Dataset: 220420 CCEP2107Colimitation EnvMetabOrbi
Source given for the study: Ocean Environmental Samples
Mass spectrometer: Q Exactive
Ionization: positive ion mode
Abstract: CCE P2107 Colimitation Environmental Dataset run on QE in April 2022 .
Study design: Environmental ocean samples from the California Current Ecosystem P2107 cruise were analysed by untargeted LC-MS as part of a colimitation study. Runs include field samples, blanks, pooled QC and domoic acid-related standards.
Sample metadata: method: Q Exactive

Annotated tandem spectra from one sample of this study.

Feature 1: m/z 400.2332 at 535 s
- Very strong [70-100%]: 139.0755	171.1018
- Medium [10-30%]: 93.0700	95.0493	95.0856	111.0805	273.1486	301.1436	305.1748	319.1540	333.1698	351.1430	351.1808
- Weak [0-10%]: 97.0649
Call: C20H34NO7+; most likely C20H30O7 as [M+NH4]+. No structure assigned. (p = 0.97).
Peak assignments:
93.0700 C7H9+
95.0493 C6H7O+
95.0856 C7H11+
97.0649 C6H9O+
111.0805 C7H11O+
139.0755 C8H11O2+
171.1018 C9H15O3+
273.1486 C17H21O3+
301.1436 C18H21O4+
305.1748 C18H25O4+
319.1540 C18H23O5+
333.1698 C19H25O5+
351.1808 C19H27O6+

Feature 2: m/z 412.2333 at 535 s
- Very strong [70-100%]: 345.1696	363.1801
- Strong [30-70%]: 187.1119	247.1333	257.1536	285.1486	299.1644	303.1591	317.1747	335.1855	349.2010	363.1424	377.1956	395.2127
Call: C21H34NO7+; most likely C21H30O7 as [M+NH4]+. No structure assigned. (p = 0.97).
Peak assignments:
187.1119 C13H15O+
247.1333 C15H19O3+
285.1486 C18H21O3+
299.1644 C19H23O3+
303.1591 C18H23O4+
317.1747 C19H25O4+
335.1855 C19H27O5+
345.1696 C20H25O5+
349.2010 C20H29O5+
363.1801 C20H27O6+
377.1956 C21H29O6+

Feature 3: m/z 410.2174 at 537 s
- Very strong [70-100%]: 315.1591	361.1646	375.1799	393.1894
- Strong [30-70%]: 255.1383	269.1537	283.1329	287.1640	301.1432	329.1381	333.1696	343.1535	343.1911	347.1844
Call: C21H32NO7+; most likely C21H28O7 as [M+NH4]+. No structure assigned. (p = 0.97).
Peak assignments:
269.1537 C18H21O2+
283.1329 C18H19O3+
287.1640 C18H23O3+
301.1432 C18H21O4+
315.1591 C19H23O4+
329.1381 C19H21O5+
333.1696 C19H25O5+
343.1535 C20H23O5+
361.1646 C20H25O6+
375.1799 C21H27O6+

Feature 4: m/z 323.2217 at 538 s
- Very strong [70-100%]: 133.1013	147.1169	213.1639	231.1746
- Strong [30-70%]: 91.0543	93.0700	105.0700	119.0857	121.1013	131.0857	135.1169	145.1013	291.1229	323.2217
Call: Ion formula C19H31O4+; adduct and structure open. (p = 1.00).
Peak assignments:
91.0543 C7H7+
93.0700 C7H9+
105.0700 C8H9+
119.0857 C9H11+
121.1013 C9H13+
131.0857 C10H11+
133.1013 C10H13+
135.1169 C10H15+
145.1013 C11H13+
147.1169 C11H15+
213.1639 C16H21+
231.1746 C16H23O+
323.2217 precursor

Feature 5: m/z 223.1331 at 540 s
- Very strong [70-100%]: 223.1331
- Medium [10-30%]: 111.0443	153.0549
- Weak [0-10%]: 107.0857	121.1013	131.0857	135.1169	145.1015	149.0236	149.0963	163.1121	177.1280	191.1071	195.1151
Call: C13H19O3+; most likely C13H18O3 as [M+H]+. No structure assigned. (p = 0.85).
Peak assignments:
107.0857 C8H11+
111.0443 C6H7O2+
121.1013 C9H13+
131.0857 C10H11+
135.1169 C10H15+
145.1015 C11H13+
149.0963 C10H13O+
153.0549 C8H9O3+
163.1121 C11H15O+
177.1280 C12H17O+
191.1071 C12H15O2+
223.1331 precursor

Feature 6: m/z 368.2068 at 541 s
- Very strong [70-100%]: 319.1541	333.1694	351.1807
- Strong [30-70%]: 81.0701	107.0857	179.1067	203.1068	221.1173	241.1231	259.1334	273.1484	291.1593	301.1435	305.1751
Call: C19H30NO6+; most likely C19H26O6 as [M+NH4]+. No structure assigned. (p = 0.93).
Peak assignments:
81.0701 C6H9+
107.0857 C8H11+
179.1067 C11H15O2+
203.1068 C13H15O2+
221.1173 C13H17O3+
241.1231 C16H17O2+
259.1334 C16H19O3+
273.1484 C17H21O3+
291.1593 C17H23O4+
301.1435 C18H21O4+
305.1751 C18H25O4+
319.1541 C18H23O5+
333.1694 C19H25O5+
351.1807 C19H27O6+

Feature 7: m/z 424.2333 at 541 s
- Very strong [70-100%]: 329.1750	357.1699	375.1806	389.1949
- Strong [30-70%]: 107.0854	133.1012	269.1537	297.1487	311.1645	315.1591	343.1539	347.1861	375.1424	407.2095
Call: C22H34NO7+; most likely C22H30O7 as [M+NH4]+. No structure assigned. (p = 0.92).
Peak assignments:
107.0854 C8H11+
133.1012 C10H13+
297.1487 C19H21O3+
311.1645 C20H23O3+
315.1591 C19H23O4+
329.1750 C20H25O4+
343.1539 C20H23O5+
347.1861 C20H27O5+
357.1699 C21H25O5+
375.1806 C21H27O6+

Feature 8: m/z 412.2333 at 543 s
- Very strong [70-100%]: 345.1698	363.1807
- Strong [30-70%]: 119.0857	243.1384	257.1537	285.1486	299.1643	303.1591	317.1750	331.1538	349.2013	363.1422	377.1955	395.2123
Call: Ion formula C21H34NO7+; adduct and structure open. (p = 1.00).
Peak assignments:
119.0857 C9H11+
285.1486 C18H21O3+
299.1643 C19H23O3+
303.1591 C18H23O4+
317.1750 C19H25O4+
331.1538 C19H23O5+
345.1698 C20H25O5+
349.2013 C20H29O5+
363.1807 C20H27O6+
377.1955 C21H29O6+
